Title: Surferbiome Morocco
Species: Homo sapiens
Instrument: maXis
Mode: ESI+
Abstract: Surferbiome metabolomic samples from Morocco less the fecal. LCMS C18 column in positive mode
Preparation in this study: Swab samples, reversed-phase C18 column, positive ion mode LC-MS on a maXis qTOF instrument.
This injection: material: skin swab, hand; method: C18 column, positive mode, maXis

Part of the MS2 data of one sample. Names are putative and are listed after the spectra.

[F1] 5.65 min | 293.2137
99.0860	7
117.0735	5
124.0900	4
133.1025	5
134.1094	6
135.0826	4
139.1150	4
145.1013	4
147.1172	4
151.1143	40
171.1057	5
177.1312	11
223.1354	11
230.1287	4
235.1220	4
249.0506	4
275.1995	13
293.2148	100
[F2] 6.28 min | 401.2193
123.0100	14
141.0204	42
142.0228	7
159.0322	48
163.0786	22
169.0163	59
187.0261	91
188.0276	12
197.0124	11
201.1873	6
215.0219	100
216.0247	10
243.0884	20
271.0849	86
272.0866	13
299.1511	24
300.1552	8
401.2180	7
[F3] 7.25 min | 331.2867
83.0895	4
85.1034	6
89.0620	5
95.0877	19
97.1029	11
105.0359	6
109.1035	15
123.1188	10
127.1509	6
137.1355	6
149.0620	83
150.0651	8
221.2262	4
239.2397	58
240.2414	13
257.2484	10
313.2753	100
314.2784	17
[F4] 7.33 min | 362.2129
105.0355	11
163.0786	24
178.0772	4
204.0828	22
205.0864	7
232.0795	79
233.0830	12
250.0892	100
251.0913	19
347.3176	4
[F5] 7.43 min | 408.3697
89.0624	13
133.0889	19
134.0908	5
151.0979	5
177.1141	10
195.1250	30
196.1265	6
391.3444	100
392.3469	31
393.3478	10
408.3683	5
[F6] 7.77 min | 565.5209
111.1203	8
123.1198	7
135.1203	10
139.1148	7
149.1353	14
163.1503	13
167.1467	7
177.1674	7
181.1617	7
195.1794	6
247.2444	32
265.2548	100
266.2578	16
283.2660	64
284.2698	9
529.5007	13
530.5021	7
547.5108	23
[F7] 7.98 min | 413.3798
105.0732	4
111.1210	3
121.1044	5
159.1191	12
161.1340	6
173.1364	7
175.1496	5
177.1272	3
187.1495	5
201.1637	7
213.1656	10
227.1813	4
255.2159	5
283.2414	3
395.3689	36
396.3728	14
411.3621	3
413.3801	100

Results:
F1 (293.2137): The ion is C18H29O3+.
Peaks:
  133.1025: C10H13+
  135.0826: C9H11O+
  145.1013: C11H13+
  147.1172: C11H15+
  151.1143: C10H15O+
  223.1354: C13H19O3+
  293.2148: precursor
Structure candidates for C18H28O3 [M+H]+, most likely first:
  Mueggelone, CCC=CCC1OC1C=CC1CCCCCCCC(=O)O1, p=18%
  12,13(S)-EOTrE, CCC=CCC1OC1=CC=CCCCCCCCC(=O)O, p=10%
  something else, p=72%
F2 (401.2193): C20H33O8+; most likely C20H32O8 as [M+H]+. No structure assigned. Class: Carboxylic acids and derivatives. (p = 0.97).
Peaks:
  141.0204: C6H5O4+
  169.0163: C7H5O5+
  187.0261: C7H7O6+
  201.1873: C12H25O2+
  215.0219: C8H7O7+
  243.0884: C11H15O6+
  271.0849: C12H15O7+
  299.1511: C15H23O6+
  401.2180: precursor
F3 (331.2867): Level 3: C19H38O4 | [M+H]+ | MG 16:0 or isomer. The isomer Ceratodictyol fits about as well. Compound class: monoacylglycerol.
Peaks:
  85.1034: C6H13+
  95.0877: C7H11+
  97.1029: C7H13+
  109.1035: C8H13+
  123.1188: C9H15+
  127.1509: C9H19+
  221.2262: C16H29+
  239.2397: C16H31O+
  257.2484: C16H33O2+
  313.2753: C19H37O3+
F4 (362.2129): Tentative: Octocrylene (C24H27NO2, [M+H]+), c1cccc(C(=C(C#N)C(=O)OCC(CC)CCCC)c2ccccc2)c1, or a close isomer.
Peaks:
  204.0828: C15H10N+
  232.0795: C16H10NO+
  250.0892: C16H12NO2+
F5 (408.3697): C22H50NO5+; most likely C22H46O5 as [M+NH4]+. No structure assigned. (p = 0.96).
Peaks:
  151.0979: C6H15O4+
  195.1250: C8H19O5+
  391.3444: C22H47O5+
  408.3683: precursor
Structure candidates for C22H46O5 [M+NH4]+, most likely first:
  2-[2-[2-(2-tetradecoxyethoxy)ethoxy]ethoxy]ethanol, CCCCCCCCCCCCCCOCCOCCOCCOCCO, p=45%
  CCCCCCCCCCC(C)CCOCCOCCOCCOCCO (in silico), p=3%
  something else, p=52%
F6 (565.5209): The ion is C36H69O4+. (p = 1.00).
Peaks:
  149.1353: C11H17+
  163.1503: C12H19+
  181.1617: C12H21O+
  247.2444: C18H31+
  265.2548: C18H33O+
  283.2660: C18H35O2+
  529.5007: C36H65O2+
  547.5108: C36H67O3+
F7 (413.3798): The ion is C29H49O+. (p = 0.98).
Peaks:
  159.1191: C12H15+
  161.1340: C12H17+
  175.1496: C13H19+
  177.1272: C12H17O+
  187.1495: C14H19+
  201.1637: C15H21+
  213.1656: C16H21+
  227.1813: C17H23+
  283.2414: C21H31+
  395.3689: C29H47+
  413.3801: precursor
Structure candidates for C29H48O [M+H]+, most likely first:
  CC(C)CCCC(C)C1CCC2C3=CC=C4CCC(O)CCC4(C)C(CCC21C)C3, p=13%
  something else, p=87%
